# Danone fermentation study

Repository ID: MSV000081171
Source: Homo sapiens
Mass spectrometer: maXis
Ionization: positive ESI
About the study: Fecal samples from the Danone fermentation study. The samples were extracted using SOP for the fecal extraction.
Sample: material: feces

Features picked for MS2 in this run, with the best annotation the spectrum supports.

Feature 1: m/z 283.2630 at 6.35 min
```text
265.252:100 "C18H33O+ (H2O lost)"
247.242:66 "C18H31+ (2 H2O lost)"
167.144:30
139.111:48 "C9H15O+"
135.117:32 "C10H15+"
97.101:31 "C7H13+"
97.065:30 "C6H9O+"
95.085:36 "C7H11+"
83.085:39 "C6H11+"
81.069:29 "C6H9+"
```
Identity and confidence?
Ion formula C18H35O2+; adduct and structure open.

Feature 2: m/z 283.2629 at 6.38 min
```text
265.253:100 "C18H33O+ (H2O lost)"
247.242:92 "C18H31+ (2 H2O lost)"
181.159:35 "C12H21O+"
153.126:47 "C10H17O+"
139.113:47
135.118:48
121.100:64
97.100:58 "C7H13+"
95.085:42 "C7H11+"
83.085:53 "C6H11+"
```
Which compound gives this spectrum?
Ion formula C18H35O2+; adduct and structure open.

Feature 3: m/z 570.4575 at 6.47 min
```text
570.459:100 "C29H64NO9+ precursor"
554.435:14
553.431:49 "C29H61O9+ (NH3 lost)"
371.228:9 "C16H35O9+"
177.110:13
133.085:22 "C6H13O3+"
113.133:4 "C8H17+"
99.117:6 "C7H15+"
89.059:26 "C4H9O2+"
85.102:6
```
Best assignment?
Ion C29H64NO9+, likely [M+NH4]+ of C29H60O9; structure open.
Ranked candidates for C29H60O9 [M+NH4]+: CCCCCCCCCCCCCOCCOCCOCCOCCOCCOCCOCCOCCO, p=0.33; CC(C)CCCCCCCCCCOCCOCCOCCOCCOCCOCCOCCOCCO, p=0.07; other, p=0.60

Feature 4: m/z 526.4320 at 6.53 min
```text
526.433:93 "C27H60NO8+ precursor"
510.408:33
509.405:100 "C27H57O8+ (NH3 lost)"
327.201:18 "C14H31O8+"
315.292:6
221.139:5
177.111:12
133.085:31
89.060:23
85.101:7 "C6H13+"
```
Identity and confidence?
Ion C27H60NO8+, likely [M+NH4]+ of C27H56O8; structure open.
Ranked candidates for C27H56O8 [M+NH4]+: CCCCCCCCCCCCCOCCOCCOCCOCCOCCOCCOCCO, p=0.23; CC(C)CCCCCCCCCCOCCOCCOCCOCCOCCOCCOCCO, p=0.16; other, p=0.61

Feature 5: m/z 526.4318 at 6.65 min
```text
526.431:100 "C27H60NO8+ precursor"
511.410:5
510.408:28
509.405:99 "C27H57O8+ (NH3 lost)"
327.201:18 "C14H31O8+"
271.261:5
221.137:6
177.112:15
133.085:26
89.060:27
```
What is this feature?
Ion C27H60NO8+, likely [M+NH4]+ of C27H56O8; structure open. Class: Organooxygen compounds.
Ranked candidates for C27H56O8 [M+NH4]+: CCCCCCCCCCCCCOCCOCCOCCOCCOCCOCCOCCO, p=0.23; CC(C)CCCCCCCCCCOCCOCCOCCOCCOCCOCCOCCO, p=0.16; other, p=0.61

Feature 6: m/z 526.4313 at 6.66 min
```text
526.431:100
511.412:5
510.408:31
509.404:92 "C27H57O8+ (NH3 lost)"
327.200:17 "C14H31O8+"
315.291:7
271.265:6
177.113:14
133.085:29
89.059:30
```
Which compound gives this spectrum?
Ion C27H60NO8+, likely [M+NH4]+ of C27H56O8; structure open.
Ranked candidates for C27H56O8 [M+NH4]+: CCCCCCCCCCCCCOCCOCCOCCOCCOCCOCCOCCO, p=0.23; CC(C)CCCCCCCCCCOCCOCCOCCOCCOCCOCCOCCO, p=0.16; other, p=0.61

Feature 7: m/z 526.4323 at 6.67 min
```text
526.432:100 "C27H60NO8+ precursor"
510.408:32
509.404:100 "C27H57O8+ (NH3 lost)"
327.201:26 "C14H31O8+"
315.287:8
271.265:8
177.112:13
133.085:42
89.060:38
85.102:8 "C6H13+"
```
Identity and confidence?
Ion C27H60NO8+, likely [M+NH4]+ of C27H56O8; structure open.
Ranked candidates for C27H56O8 [M+NH4]+: CCCCCCCCCCCCCOCCOCCOCCOCCOCCOCCOCCO, p=0.23; CC(C)CCCCCCCCCCOCCOCCOCCOCCOCCOCCOCCO, p=0.16; other, p=0.61

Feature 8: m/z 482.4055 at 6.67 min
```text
482.405:40 "C25H56NO7+ precursor"
466.383:25
465.378:100 "C25H53O7+ (NH3 lost)"
315.288:4
283.174:23 "C12H27O7+"
177.112:10
133.085:27
89.060:27
85.101:7 "C6H13+"
```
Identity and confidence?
Ion C25H56NO7+, likely [M+NH4]+ of C25H52O7; structure open.
Ranked candidates for C25H52O7 [M+NH4]+: CCCCCCCCCCCCCOCCOCCOCCOCCOCCOCCO, p=0.33; CC(C)CCCCCCCCCCOCCOCCOCCOCCOCCOCCO, p=0.15; other, p=0.52

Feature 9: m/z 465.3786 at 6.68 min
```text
465.379:99 "C25H53O7+ precursor"
315.292:11
284.178:15
283.174:81 "C12H27O7+"
271.260:11
183.210:23 "C13H27+"
177.113:47
133.085:100
89.059:86
85.100:18
```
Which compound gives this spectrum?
Ion C25H53O7+, likely [M+H]+ of C25H52O7; structure open.
Ranked candidates for C25H52O7 [M+H]+: CCCCCCCCCCCCCOCCOCCOCCOCCOCCOCCO, p=0.34; CC(C)CCCCCCCCCCOCCOCCOCCOCCOCCOCCO, p=0.13; other, p=0.53

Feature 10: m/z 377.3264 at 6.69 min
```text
377.325:94 "C21H45O5+ precursor"
196.125:9
195.122:100 "C8H19O5+"
177.111:22
133.086:50
127.148:7 "C9H19+"
107.070:9 "C4H11O3+"
99.116:12 "C7H15+"
89.059:69
85.101:14 "C6H13+"
```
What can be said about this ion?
Ion C21H45O5+, likely [M+H]+ of C21H44O5; structure open.
Ranked candidates for C21H44O5 [M+H]+: 2-[2-[2-(2-tridecoxyethoxy)ethoxy]ethoxy]ethanol, CCCCCCCCCCCCCOCCOCCOCCOCCO, p=0.43; 2-[2-[2-[2-(11-methyldodecoxy)ethoxy]ethoxy]ethoxy]ethanol, CC(C)CCCCCCCCCCOCCOCCOCCOCCO, p=0.05; other, p=0.52

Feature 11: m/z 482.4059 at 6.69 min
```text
482.405:38 "C25H56NO7+ precursor"
466.384:22
465.380:100 "C25H53O7+ (NH3 lost)"
283.176:20 "C12H27O7+"
271.262:5
183.211:5 "C13H27+"
177.111:8
133.086:28
89.059:22
85.102:5 "C6H13+"
```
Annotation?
Ion C25H56NO7+, likely [M+NH4]+ of C25H52O7; structure open. Class: Organooxygen compounds.
Ranked candidates for C25H52O7 [M+NH4]+: CCCCCCCCCCCCCOCCOCCOCCOCCOCCOCCO, p=0.33; CC(C)CCCCCCCCCCOCCOCCOCCOCCOCCOCCO, p=0.15; other, p=0.52

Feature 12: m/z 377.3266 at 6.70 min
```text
377.326:83 "C21H45O5+ precursor"
196.124:7
195.122:100 "C8H19O5+"
183.211:10 "C13H27+"
177.112:11
151.096:8 "C6H15O4+"
133.087:40
99.117:8 "C7H15+"
89.059:49
85.101:21 "C6H13+"
```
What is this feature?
Ion C21H45O5+, likely [M+H]+ of C21H44O5; structure open.
Ranked candidates for C21H44O5 [M+H]+: 2-[2-[2-(2-tridecoxyethoxy)ethoxy]ethoxy]ethanol, CCCCCCCCCCCCCOCCOCCOCCOCCO, p=0.43; 2-[2-[2-[2-(11-methyldodecoxy)ethoxy]ethoxy]ethoxy]ethanol, CC(C)CCCCCCCCCCOCCOCCOCCOCCO, p=0.05; other, p=0.52

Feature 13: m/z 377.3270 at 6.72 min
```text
377.328:93 "C21H45O5+ precursor"
196.127:9
195.122:100 "C8H19O5+"
183.209:13
177.111:15
133.086:43
127.147:8 "C9H19+"
99.116:9 "C7H15+"
89.059:62
85.100:16 "C6H13+"
```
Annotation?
Ion C21H45O5+, likely [M+H]+ of C21H44O5; structure open.
Ranked candidates for C21H44O5 [M+H]+: 2-[2-[2-(2-tridecoxyethoxy)ethoxy]ethoxy]ethanol, CCCCCCCCCCCCCOCCOCCOCCOCCO, p=0.43; 2-[2-[2-[2-(11-methyldodecoxy)ethoxy]ethoxy]ethoxy]ethanol, CC(C)CCCCCCCCCCOCCOCCOCCOCCO, p=0.05; other, p=0.52

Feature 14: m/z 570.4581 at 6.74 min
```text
570.458:100
554.435:15
553.432:53 "C29H61O9+ (NH3 lost)"
371.227:8 "C16H35O9+"
221.140:4
177.113:11 "C8H17O4+"
133.086:27 "C6H13O3+"
113.132:4 "C8H17+"
89.059:29 "C4H9O2+"
85.101:4 "C6H13+"
```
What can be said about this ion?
Ion C29H64NO9+, likely [M+NH4]+ of C29H60O9; structure open. Class: Organooxygen compounds.
Ranked candidates for C29H60O9 [M+NH4]+: CCCCCCCCCCCCCOCCOCCOCCOCCOCCOCCOCCOCCO, p=0.33; CC(C)CCCCCCCCCCOCCOCCOCCOCCOCCOCCOCCOCCO, p=0.07; other, p=0.60

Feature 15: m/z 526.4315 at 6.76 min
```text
526.431:99 "C27H60NO8+ precursor"
510.408:32
509.405:100 "C27H57O8+ (NH3 lost)"
327.202:20 "C14H31O8+"
315.291:6
221.138:5
177.112:12
133.085:29
89.059:24
85.101:5 "C6H13+"
```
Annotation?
Ion C27H60NO8+, likely [M+NH4]+ of C27H56O8; structure open. Class: Organooxygen compounds.
Ranked candidates for C27H56O8 [M+NH4]+: CCCCCCCCCCCCCOCCOCCOCCOCCOCCOCCOCCO, p=0.23; CC(C)CCCCCCCCCCOCCOCCOCCOCCOCCOCCOCCO, p=0.16; other, p=0.61

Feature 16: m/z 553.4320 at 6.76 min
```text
553.431:100 "C29H61O9+ precursor"
371.228:48 "C16H35O9+"
315.291:20
271.264:24 "C17H35O2+"
227.235:17
183.211:18 "C13H27+"
177.112:51 "C8H17O4+"
133.086:78 "C6H13O3+"
89.059:76 "C4H9O2+"
85.101:18 "C6H13+"
```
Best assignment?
Ion C29H61O9+, likely [M+H]+ of C29H60O9; structure open.
Ranked candidates for C29H60O9 [M+H]+: CCCCCCCCCCCCCOCCOCCOCCOCCOCCOCCOCCOCCO, p=0.36; CC(C)CCCCCCCCCCOCCOCCOCCOCCOCCOCCOCCOCCO, p=0.05; other, p=0.59

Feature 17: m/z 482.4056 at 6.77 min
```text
482.405:38 "C25H56NO7+ precursor"
467.388:4
466.381:23
465.379:100 "C25H53O7+ (NH3 lost)"
284.178:5
283.175:30 "C12H27O7+"
183.213:6
177.113:13
133.086:24
89.060:25
```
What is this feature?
Ion C25H56NO7+, likely [M+NH4]+ of C25H52O7; structure open.
Ranked candidates for C25H52O7 [M+NH4]+: CCCCCCCCCCCCCOCCOCCOCCOCCOCCOCCO, p=0.33; CC(C)CCCCCCCCCCOCCOCCOCCOCCOCCOCCO, p=0.15; other, p=0.52

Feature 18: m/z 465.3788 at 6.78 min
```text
465.378:91 "C25H53O7+ precursor"
284.180:9
283.176:98
271.264:21 "C17H35O2+"
183.209:20
177.112:45
133.086:100
99.117:9 "C7H15+"
89.059:78
85.102:20 "C6H13+"
```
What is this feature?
Ion C25H53O7+, likely [M+H]+ of C25H52O7; structure open.
Ranked candidates for C25H52O7 [M+H]+: CCCCCCCCCCCCCOCCOCCOCCOCCOCCOCCO, p=0.34; CC(C)CCCCCCCCCCOCCOCCOCCOCCOCCOCCO, p=0.13; other, p=0.53

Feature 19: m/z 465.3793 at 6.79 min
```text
465.380:100 "C25H53O7+ precursor"
315.292:14
283.176:72 "C12H27O7+"
271.265:15
221.139:13
183.212:26
177.113:38
133.086:98
99.117:13 "C7H15+"
89.059:93
```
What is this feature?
Ion C25H53O7+, likely [M+H]+ of C25H52O7; structure open.
Ranked candidates for C25H52O7 [M+H]+: CCCCCCCCCCCCCOCCOCCOCCOCCOCCOCCO, p=0.34; CC(C)CCCCCCCCCCOCCOCCOCCOCCOCCOCCO, p=0.13; other, p=0.53

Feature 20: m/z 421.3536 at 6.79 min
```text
421.352:78 "C23H49O6+ precursor"
271.262:6
240.153:7
239.149:100 "C10H23O6+"
183.211:12 "C13H27+"
177.112:18
133.085:74
99.115:6
89.059:57
85.102:10 "C6H13+"
```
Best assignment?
Ion C23H49O6+, likely [M+H]+ of C23H48O6; structure open.
Ranked candidates for C23H48O6 [M+H]+: 2-[2-[2-[2-(2-tridecoxyethoxy)ethoxy]ethoxy]ethoxy]ethanol, CCCCCCCCCCCCCOCCOCCOCCOCCOCCO, p=0.46; CC(C)CC(C)CC(C)CC(C)COCCOCCOCCOCCOCCO, p=0.04; CC(C)CC(C)CCCC(C)CCOCCOCCOCCOCCOCCO, p=0.03; other, p=0.47

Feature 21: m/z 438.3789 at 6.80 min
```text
438.378:11 "C23H52NO6+ precursor"
423.360:5
422.355:24
421.353:100 "C23H49O6+ (NH3 lost)"
240.153:6
239.149:34 "C10H23O6+"
177.111:8
133.086:21
89.059:16
```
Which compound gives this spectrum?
Ion C23H52NO6+, likely [M+NH4]+ of C23H48O6; structure open. Class: Organooxygen compounds.
Ranked candidates for C23H48O6 [M+NH4]+: 2-[2-[2-[2-(2-tridecoxyethoxy)ethoxy]ethoxy]ethoxy]ethanol, CCCCCCCCCCCCCOCCOCCOCCOCCOCCO, p=0.37; CCCCCCCCCCC(C)COCCOCCOCCOCCOCCO (in silico), p=0.03; other, p=0.60

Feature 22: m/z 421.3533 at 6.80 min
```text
421.353:92 "C23H49O6+ precursor"
271.264:10 "C17H35O2+"
240.153:8
239.148:100 "C10H23O6+"
195.119:7
183.211:11 "C13H27+"
177.110:19
133.086:75
89.059:78
85.102:12 "C6H13+"
```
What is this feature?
Ion C23H49O6+, likely [M+H]+ of C23H48O6; structure open.
Ranked candidates for C23H48O6 [M+H]+: 2-[2-[2-[2-(2-tridecoxyethoxy)ethoxy]ethoxy]ethoxy]ethanol, CCCCCCCCCCCCCOCCOCCOCCOCCOCCO, p=0.46; CC(C)CC(C)CC(C)CC(C)COCCOCCOCCOCCOCCO, p=0.04; CC(C)CC(C)CCCC(C)CCOCCOCCOCCOCCOCCO, p=0.03; other, p=0.47

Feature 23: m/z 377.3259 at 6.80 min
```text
377.327:71 "C21H45O5+ precursor"
196.125:9
195.122:100 "C8H19O5+"
183.209:7
177.112:11
151.097:7 "C6H15O4+"
133.086:38
107.070:7 "C4H11O3+"
89.060:57
85.102:12 "C6H13+"
```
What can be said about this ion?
Ion C21H45O5+, likely [M+H]+ of C21H44O5; structure open.
Ranked candidates for C21H44O5 [M+H]+: 2-[2-[2-(2-tridecoxyethoxy)ethoxy]ethoxy]ethanol, CCCCCCCCCCCCCOCCOCCOCCOCCO, p=0.43; 2-[2-[2-[2-(11-methyldodecoxy)ethoxy]ethoxy]ethoxy]ethanol, CC(C)CCCCCCCCCCOCCOCCOCCOCCO, p=0.05; other, p=0.52

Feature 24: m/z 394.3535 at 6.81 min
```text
378.330:17
377.326:100 "C21H45O5+ (NH3 lost)"
196.125:5
195.122:47 "C8H19O5+"
183.212:4
177.112:7
151.095:6 "C6H15O4+"
133.085:16
89.059:21
85.100:4 "C6H13+"
```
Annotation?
Ion C21H48NO5+, likely [M+NH4]+ of C21H44O5; structure open. Class: Organooxygen compounds.
Ranked candidates for C21H44O5 [M+NH4]+: 2-[2-[2-(2-tridecoxyethoxy)ethoxy]ethoxy]ethanol, CCCCCCCCCCCCCOCCOCCOCCOCCO, p=0.26; 2-[2-[2-[2-(11-methyldodecoxy)ethoxy]ethoxy]ethoxy]ethanol, CC(C)CCCCCCCCCCOCCOCCOCCOCCO, p=0.03; other, p=0.71

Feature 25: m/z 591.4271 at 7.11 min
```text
591.426:15 "C35H59O7+ precursor"
589.427:37
429.372:8 "C29H49O2+"
413.371:5
412.367:35
411.363:100 "C29H47O+"
393.350:4 "C29H45+"
```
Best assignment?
Ion C35H59O7+, likely [M+H]+ of C35H58O7; structure open.
Ranked candidates for C35H58O7 [M+H]+: CCC(CCC(C)C1CCC2C3C(=O)C=C4CC(OC5OC(CO)C(O)C(O)C5O)CCC4(C)C3CCC12C)C(C)C, p=0.47; other, p=0.53

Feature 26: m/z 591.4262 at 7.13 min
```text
591.428:14
589.425:4
429.372:7 "C29H49O2+"
413.368:5
412.366:31
411.362:100 "C29H47O+"
```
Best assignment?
Ion C35H59O7+, likely [M+H]+ of C35H58O7; structure open.
Ranked candidates for C35H58O7 [M+H]+: CCC(CCC(C)C1CCC2C3C(=O)C=C4CC(OC5OC(CO)C(O)C(O)C5O)CCC4(C)C3CCC12C)C(C)C, p=0.47; other, p=0.53

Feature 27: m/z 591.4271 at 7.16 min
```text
591.427:13 "C35H59O7+ precursor"
429.372:7 "C29H49O2+"
413.369:5
412.365:33
411.362:100 "C29H47O+"
```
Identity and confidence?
Ion C35H59O7+, likely [M+H]+ of C35H58O7; structure open.
Ranked candidates for C35H58O7 [M+H]+: CCC(CCC(C)C1CCC2C3C(=O)C=C4CC(OC5OC(CO)C(O)C(O)C5O)CCC4(C)C3CCC12C)C(C)C, p=0.47; other, p=0.53

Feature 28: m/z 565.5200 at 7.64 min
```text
547.422:10
309.279:28 "C20H37O2+"
284.265:13
283.264:68 "C18H35O2+"
266.258:20
265.252:100 "C18H33O+"
247.239:19
149.130:10
135.118:12
121.101:11 "C9H13+"
```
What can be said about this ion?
Ion formula C36H69O4+; adduct and structure open.

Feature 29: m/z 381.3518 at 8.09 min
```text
381.351:100 "C28H45+ precursor"
241.195:3 "C18H25+"
173.132:6 "C13H17+"
161.133:3 "C12H17+"
159.117:13 "C12H15+"
147.117:8 "C11H15+"
145.101:16 "C11H13+"
133.100:9 "C10H13+"
131.086:4 "C10H11+"
81.069:9 "C6H9+"
```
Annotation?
Ion formula C28H45+; adduct and structure open.

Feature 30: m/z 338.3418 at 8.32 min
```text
338.342:100 "C22H44NO+ precursor"
322.317:3
321.314:14 "C22H41O+ (NH3 lost)"
303.306:4
149.132:3 "C11H17+"
114.092:3 "C6H12NO+"
111.117:4 "C8H15+"
109.101:3 "C8H13+"
97.101:6 "C7H13+"
83.086:5 "C6H11+"
```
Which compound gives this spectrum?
Ion C22H44NO+, likely [M+H]+ of C22H43NO; structure open. Class: Fatty Acyls.

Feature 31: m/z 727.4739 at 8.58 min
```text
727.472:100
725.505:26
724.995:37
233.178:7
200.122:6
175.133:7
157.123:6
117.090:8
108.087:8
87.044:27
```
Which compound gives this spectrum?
No annotation.

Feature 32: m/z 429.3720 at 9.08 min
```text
429.372:100 "C29H49O2+ precursor"
427.298:27
233.162:8
205.123:19
191.108:15
177.091:7 "C11H13O2+"
176.079:7
175.113:6
165.090:69 "C10H13O2+"
111.116:7 "C8H15+"
```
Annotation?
Ion formula C29H49O2+; adduct and structure open.

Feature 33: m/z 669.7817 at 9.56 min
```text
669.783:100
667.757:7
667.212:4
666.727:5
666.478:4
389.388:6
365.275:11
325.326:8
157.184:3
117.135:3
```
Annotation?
Unassigned.

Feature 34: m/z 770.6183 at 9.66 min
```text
767.543:12
753.602:23
752.607:51
591.555:14
590.551:26 "C38H72NO3+"
573.546:13 "C35H73O5+"
572.542:15 "C38H70NO2+"
280.264:14
263.256:15
262.252:100 "C18H32N+"
```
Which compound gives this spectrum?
Ion C44H84NO9+, likely [M+H]+ of C44H83NO9; structure open.

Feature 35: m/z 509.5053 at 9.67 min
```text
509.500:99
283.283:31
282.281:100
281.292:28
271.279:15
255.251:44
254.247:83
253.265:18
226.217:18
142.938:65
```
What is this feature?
Not annotated.

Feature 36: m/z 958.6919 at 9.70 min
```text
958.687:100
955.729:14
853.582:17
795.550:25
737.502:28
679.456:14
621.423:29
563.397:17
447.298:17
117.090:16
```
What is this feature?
No annotation.

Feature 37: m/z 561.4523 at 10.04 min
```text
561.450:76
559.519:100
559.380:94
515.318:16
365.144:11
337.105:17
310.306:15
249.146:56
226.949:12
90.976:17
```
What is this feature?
Unassigned.

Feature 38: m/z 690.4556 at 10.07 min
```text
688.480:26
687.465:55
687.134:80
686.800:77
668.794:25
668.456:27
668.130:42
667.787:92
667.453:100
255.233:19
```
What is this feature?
Unassigned.

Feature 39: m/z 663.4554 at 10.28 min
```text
663.456:100 "C42H64O4P+ precursor"
607.392:40 "C38H56O4P+ (C4H8 lost)"
552.329:17
551.329:54 "C34H48O4P+"
496.267:24
495.267:85
440.207:17
439.204:45 "C26H32O4P+"
383.142:30
327.079:23
```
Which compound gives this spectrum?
C42H63O4P, seen as [M+H]+. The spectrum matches Tris(2,4-di-tert-butylphenyl)phosphate, CC(C)(C)c1ccc(OP(=O)(Oc2ccc(C(C)(C)C)cc2C(C)(C)C)Oc2ccc(C(C)(C)C)cc2C(C)(C)C)c(C(C)(C)C)c1 (MSI level 2).
